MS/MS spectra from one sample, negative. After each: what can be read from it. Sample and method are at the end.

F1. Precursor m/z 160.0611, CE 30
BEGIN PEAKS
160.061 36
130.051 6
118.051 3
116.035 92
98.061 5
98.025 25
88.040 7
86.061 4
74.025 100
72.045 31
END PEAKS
Level 2: C6H11NO4 | [M-H]- | CC(=O)NC(C(=O)O)C(C)O A positional isomer or stereoisomer could give the same spectrum. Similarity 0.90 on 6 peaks. It comes off at 58 s.
Annotated peaks: 160.061: C6H10NO4- precursor; 118.051: C4H8NO3-; 116.035: C4H6NO3-; 98.025: C4H4NO2-; 74.025: C2H4NO2- glycinate; 72.045: C3H6NO-

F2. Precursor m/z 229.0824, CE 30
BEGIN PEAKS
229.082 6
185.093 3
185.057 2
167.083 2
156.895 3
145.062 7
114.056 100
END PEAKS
Likely formula C9H14N2O5 ([M-H]-, ion C9H13N2O5-). Confidence 0.99. It comes off at 58 s.
Ranked candidates for C9H14N2O5 [M-H]-: 13% Aspartyl-proline, NC(CC(=O)O)C(=O)N1CCCC1C(=O)O; 87% something else
Annotated peaks: 229.082: C9H13N2O5- precursor; 145.062: C5H9N2O3-; 114.056: C5H8NO2-

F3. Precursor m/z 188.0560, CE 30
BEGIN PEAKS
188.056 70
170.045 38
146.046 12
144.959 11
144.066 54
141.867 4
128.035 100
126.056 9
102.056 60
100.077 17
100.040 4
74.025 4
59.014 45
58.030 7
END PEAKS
Level 2: N-acetyl-dl-glutamic acid | C7H11NO5 | [M-H]- | CC(=O)NC(CCC(=O)O)C(=O)O. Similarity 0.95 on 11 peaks. It comes off at 59 s.
Annotated peaks: 188.056: C7H10NO5- precursor; 170.045: C7H8NO4-; 146.046: C5H8NO4-; 144.066: C6H10NO3-; 128.035: C5H6NO3- from *CC(NC(C)=O)C(=O)O; 126.056: C6H8NO2-; 102.056: C4H8NO2-; 100.077: C5H10NO-; 100.040: C4H6NO2-; 59.014: C2H3O2- acetate or sugar cross-ring ion; 58.030: C2H4NO-

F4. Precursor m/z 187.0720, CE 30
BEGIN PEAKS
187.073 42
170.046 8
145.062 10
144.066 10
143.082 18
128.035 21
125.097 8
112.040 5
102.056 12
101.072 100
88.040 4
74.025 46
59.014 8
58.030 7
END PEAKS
The ion is C7H11N2O4-. Class: Carboxylic acids and derivatives. Confidence 1.00. It comes off at 59 s.
Annotated peaks: 187.073: C7H11N2O4- precursor; 170.046: C7H8NO4-; 145.062: C5H9N2O3-; 144.066: C6H10NO3-; 143.082: C6H11N2O2-; 128.035: C5H6NO3-; 112.040: C5H6NO2-; 102.056: C4H8NO2-; 101.072: C4H9N2O-; 88.040: C3H6NO2-; 74.025: C2H4NO2-; 59.014: C2H3O2-; 58.030: C2H4NO-

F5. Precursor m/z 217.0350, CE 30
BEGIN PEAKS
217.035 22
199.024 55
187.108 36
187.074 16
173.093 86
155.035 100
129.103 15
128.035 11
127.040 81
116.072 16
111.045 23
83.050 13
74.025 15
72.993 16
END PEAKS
The ion is C8H9O7-. Confidence 1.00. It comes off at 59 s.
Annotated peaks: 217.035: C8H9O7- precursor; 199.024: C8H7O6-; 155.035: C7H7O4-; 127.040: C6H7O3-; 111.045: C6H7O2-; 83.050: C5H7O-; 72.993: C2HO3-

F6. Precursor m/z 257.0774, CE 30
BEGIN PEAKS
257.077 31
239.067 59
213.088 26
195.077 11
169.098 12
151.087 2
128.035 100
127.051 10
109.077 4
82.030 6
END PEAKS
The ion is C10H13N2O6-. Class: Carboxylic acids and derivatives. Confidence 1.00. It comes off at 60 s.
Annotated peaks: 257.077: C10H13N2O6- precursor; 239.067: C10H11N2O5-; 213.088: C9H13N2O4-; 195.077: C9H11N2O3-; 169.098: C8H13N2O2-; 128.035: C5H6NO3-; 127.051: C5H7N2O2-; 82.030: C4H4NO-

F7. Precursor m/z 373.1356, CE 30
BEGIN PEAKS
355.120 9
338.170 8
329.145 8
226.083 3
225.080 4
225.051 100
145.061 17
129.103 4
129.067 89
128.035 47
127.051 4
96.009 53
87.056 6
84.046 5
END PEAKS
Likely formula C14H22N4O8 ([M-H]-, ion C14H21N4O8-). Confidence 0.99. It comes off at 60 s.
Ranked candidates for C14H22N4O8 [M-H]-: 16% CC(=O)NC(C)C(=O)NC(CC(=O)O)C(=O)NC(CCC(N)=O)C(=O)O (in silico); 4% NC(=O)CCC(NC(=O)C(CC(=O)O)NC(=O)C1CC(O)CN1)C(=O)O (in silico); 80% something else
Annotated peaks: 225.051: C9H9N2O5-; 145.061: C5H9N2O3-; 129.067: C5H9N2O2-; 128.035: C5H6NO3-; 96.009: C4H2NO2-; 87.056: C3H7N2O-; 84.046: C4H6NO-

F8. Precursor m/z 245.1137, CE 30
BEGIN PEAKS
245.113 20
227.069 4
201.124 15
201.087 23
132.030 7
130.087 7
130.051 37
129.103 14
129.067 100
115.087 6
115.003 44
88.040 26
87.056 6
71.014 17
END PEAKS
Likely formula C10H18N2O5 ([M-H]-, ion C10H17N2O5-). Class: Carboxylic acids and derivatives. Confidence 0.99. It comes off at 61 s.
Annotated peaks: 245.113: C10H17N2O5- precursor; 201.124: C9H17N2O3-; 201.087: C8H13N2O4-; 132.030: C4H6NO4-; 130.087: C6H12NO2-; 130.051: C5H8NO3-; 129.103: C6H13N2O-; 129.067: C5H9N2O2-; 115.087: C5H11N2O-; 115.003: C4H3O4-; 88.040: C3H6NO2-; 87.056: C3H7N2O-; 71.014: C3H3O2-

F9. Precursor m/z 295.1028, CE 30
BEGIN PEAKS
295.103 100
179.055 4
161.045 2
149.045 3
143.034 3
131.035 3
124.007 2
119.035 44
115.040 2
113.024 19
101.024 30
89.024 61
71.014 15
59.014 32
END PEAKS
Likely formula C11H20O9 ([M-H]-, ion C11H19O9-). Confidence 0.98. It comes off at 61 s.
Annotated peaks: 295.103: C11H19O9- precursor; 179.055: C6H11O6-; 149.045: C5H9O5-; 143.034: C6H7O4-; 131.035: C5H7O4-; 119.035: C4H7O4-; 113.024: C5H5O3-; 101.024: C4H5O3-; 89.024: C3H5O3-; 71.014: C3H3O2-; 59.014: C2H3O2-

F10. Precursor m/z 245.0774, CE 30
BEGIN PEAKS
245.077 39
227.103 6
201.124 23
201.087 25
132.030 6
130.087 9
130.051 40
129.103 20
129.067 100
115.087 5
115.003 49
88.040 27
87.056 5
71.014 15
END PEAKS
Likely formula C9H14N2O6 ([M-H]-, ion C9H13N2O6-). Class: Carboxylic acids and derivatives. Confidence 1.00. It comes off at 61 s.
Annotated peaks: 245.077: C9H13N2O6- precursor; 201.087: C8H13N2O4-; 132.030: C4H6NO4-; 130.087: C6H12NO2-; 130.051: C5H8NO3-; 129.103: C6H13N2O-; 129.067: C5H9N2O2-; 115.087: C5H11N2O-; 115.003: C4H3O4-; 88.040: C3H6NO2-; 87.056: C3H7N2O-; 71.014: C3H3O2-

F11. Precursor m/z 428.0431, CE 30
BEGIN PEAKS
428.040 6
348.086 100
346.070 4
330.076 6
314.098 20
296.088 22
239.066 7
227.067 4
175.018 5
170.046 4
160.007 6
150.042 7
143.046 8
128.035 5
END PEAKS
Likely formula C12H19N3O10S2 ([M-H]-, ion C12H18N3O10S2-). Class: Carboxylic acids and derivatives. Confidence 0.99. It comes off at 61 s.
Ranked candidates for C12H19N3O10S2 [M-H]-: 22% CC(=O)NC(CCC(=O)NC(CSS(=O)(=O)O)C(=O)NCC(=O)O)C(=O)O (in silico); 78% something else
Annotated peaks: 428.040: C12H18N3O10S2- precursor; 348.086: C12H18N3O7S-; 346.070: C12H16N3O7S-; 330.076: C12H16N3O6S-; 314.098: C12H16N3O7-; 239.066: C10H11N2O5-; 175.018: C5H7N2O3S-; 160.007: C5H6NO3S-; 150.042: C5H12NS2-; 143.046: C5H7N2O3-; 128.035: C5H6NO3-

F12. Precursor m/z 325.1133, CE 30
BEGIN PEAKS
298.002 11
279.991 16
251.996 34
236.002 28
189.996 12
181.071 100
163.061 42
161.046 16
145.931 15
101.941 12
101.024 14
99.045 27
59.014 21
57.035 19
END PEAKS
Likely formula C12H22O10 ([M-H]-, ion C12H21O10-). Confidence 0.92. It comes off at 62 s.
Annotated peaks: 181.071: C6H13O6-; 163.061: C6H11O5-; 161.046: C6H9O5-; 101.024: C4H5O3-; 99.045: C5H7O2-; 59.014: C2H3O2-; 57.035: C3H5O-

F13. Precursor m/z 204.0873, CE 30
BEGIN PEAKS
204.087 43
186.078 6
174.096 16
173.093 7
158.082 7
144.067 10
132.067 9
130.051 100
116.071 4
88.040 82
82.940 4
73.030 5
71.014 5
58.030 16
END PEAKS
The ion is C8H14NO5-. Confidence 0.99. It comes off at 62 s.
Annotated peaks: 204.087: C8H14NO5- precursor; 158.082: C7H12NO3-; 144.067: C6H10NO3-; 132.067: C5H10NO3-; 130.051: C5H8NO3-; 88.040: C3H6NO2-; 73.030: C3H5O2-; 71.014: C3H3O2-; 58.030: C2H4NO-

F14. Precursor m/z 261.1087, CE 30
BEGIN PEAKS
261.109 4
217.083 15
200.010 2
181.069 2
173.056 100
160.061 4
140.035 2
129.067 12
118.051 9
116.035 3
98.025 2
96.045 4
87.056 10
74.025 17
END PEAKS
Likely formula C10H18N2O6 ([M-H]-, ion C10H17N2O6-). Class: Carboxylic acids and derivatives. Confidence 0.99. It comes off at 63 s.
Ranked candidates for C10H18N2O6 [M-H]-: 11% CC(=O)NC(C(=O)NC(C(=O)O)C(C)O)C(C)O (in silico); 4% CC(O)CC(=O)NCC(=O)NC(C(=O)O)C(C)O (in silico); 85% something else
Annotated peaks: 261.109: C10H17N2O6- precursor; 217.083: C8H13N2O5-; 173.056: C6H9N2O4-; 129.067: C5H9N2O2-; 118.051: C4H8NO3-; 96.045: C5H6NO-; 87.056: C3H7N2O-; 74.025: C2H4NO2-

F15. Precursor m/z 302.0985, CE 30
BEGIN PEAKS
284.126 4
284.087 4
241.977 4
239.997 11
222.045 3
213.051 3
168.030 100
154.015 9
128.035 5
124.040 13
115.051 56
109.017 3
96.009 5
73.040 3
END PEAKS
The ion is C11H16N3O7-. Confidence 1.00. It comes off at 63 s.
Annotated peaks: 168.030: C7H6NO4-; 154.015: C6H4NO4-; 128.035: C5H6NO3-; 124.040: C6H6NO2-; 115.051: C4H7N2O2-; 96.009: C4H2NO2-

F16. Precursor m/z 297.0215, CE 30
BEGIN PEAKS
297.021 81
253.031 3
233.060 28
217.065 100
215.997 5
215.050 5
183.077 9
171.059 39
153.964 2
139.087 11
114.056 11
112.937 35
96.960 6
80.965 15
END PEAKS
Likely formula C8H14N2O6S2 ([M-H]-, ion C8H13N2O6S2-). Confidence 1.00. It comes off at 63 s.
Ranked candidates for C8H14N2O6S2 [M-H]-: 22% NC(CSS(=O)(=O)O)C(=O)N1CCCC1C(=O)O (in silico); 78% something else
Annotated peaks: 297.021: C8H13N2O6S2- precursor; 233.060: C8H13N2O4S-; 217.065: C8H13N2O3S-; 215.997: C7H6NO5S-; 215.050: C8H11N2O3S-; 183.077: C8H11N2O3-; 171.059: C7H11N2OS-; 139.087: C7H11N2O-; 114.056: C5H8NO2-; 112.937: HO3S2-; 96.960: HO4S-; 80.965: HO3S-

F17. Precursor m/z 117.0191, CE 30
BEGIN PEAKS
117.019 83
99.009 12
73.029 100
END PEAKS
The ion is C4H5O4-. Confidence 1.00. It comes off at 63 s.
Annotated peaks: 117.019: C4H5O4- precursor; 99.009: C4H3O3-; 73.029: C3H5O2-

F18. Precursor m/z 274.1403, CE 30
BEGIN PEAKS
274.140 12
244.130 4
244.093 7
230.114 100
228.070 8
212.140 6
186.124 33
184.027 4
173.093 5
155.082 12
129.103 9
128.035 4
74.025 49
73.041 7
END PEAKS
Likely formula C11H21N3O5 ([M-H]-, ion C11H20N3O5-). Class: Carboxylic acids and derivatives. Confidence 0.97. It comes off at 63 s.
Ranked candidates for C11H21N3O5 [M-H]-: 50% Gly-Val-Thr, CC(C)C(NC(=O)CN)C(=O)NC(C(=O)O)C(C)O; 50% something else
Annotated peaks: 274.140: C11H20N3O5- precursor; 244.130: C10H18N3O4-; 244.093: C9H14N3O5-; 230.114: C9H16N3O4-; 212.140: C10H18N3O2-; 186.124: C8H16N3O2-; 173.093: C7H13N2O3-; 155.082: C7H11N2O2-; 129.103: C6H13N2O-; 128.035: C5H6NO3-; 74.025: C2H4NO2-; 73.041: C2H5N2O-

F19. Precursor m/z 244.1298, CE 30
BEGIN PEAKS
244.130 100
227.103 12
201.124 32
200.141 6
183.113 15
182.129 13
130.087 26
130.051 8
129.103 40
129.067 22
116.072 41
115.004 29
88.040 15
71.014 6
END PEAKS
The ion is C10H18N3O4-. Confidence 1.00. It comes off at 63 s.
Annotated peaks: 244.130: C10H18N3O4- precursor; 227.103: C10H15N2O4-; 201.124: C9H17N2O3-; 183.113: C9H15N2O2-; 182.129: C9H16N3O-; 130.087: C6H12NO2-; 130.051: C5H8NO3-; 129.103: C6H13N2O-; 129.067: C5H9N2O2-; 116.072: C5H10NO2-; 115.004: C4H3O4-; 88.040: C3H6NO2-; 71.014: C3H3O2-

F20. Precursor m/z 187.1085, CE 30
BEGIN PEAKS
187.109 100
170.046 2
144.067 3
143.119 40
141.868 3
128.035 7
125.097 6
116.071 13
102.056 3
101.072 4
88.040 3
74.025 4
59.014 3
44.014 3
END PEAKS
The ion is C8H15N2O3-. Class: Carboxylic acids and derivatives. Confidence 1.00. It comes off at 64 s.
Annotated peaks: 187.109: C8H15N2O3- precursor; 144.067: C6H10NO3-; 143.119: C7H15N2O-; 128.035: C5H6NO3-; 116.071: C5H10NO2-; 102.056: C4H8NO2-; 101.072: C4H9N2O-; 88.040: C3H6NO2-; 74.025: C2H4NO2-; 59.014: C2H3O2-; 44.014: CH2NO-

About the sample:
Species: Mus musculus
MS platform: Thermo Orbitrap Exploris 120
Treatment: sodium fluoride (gavage)
Dose: 24 mg/kg
Time: 8 weeks
Strain: C57BL/6J
Extract: 80% methanol-water
Material: ileal contents
Dataset: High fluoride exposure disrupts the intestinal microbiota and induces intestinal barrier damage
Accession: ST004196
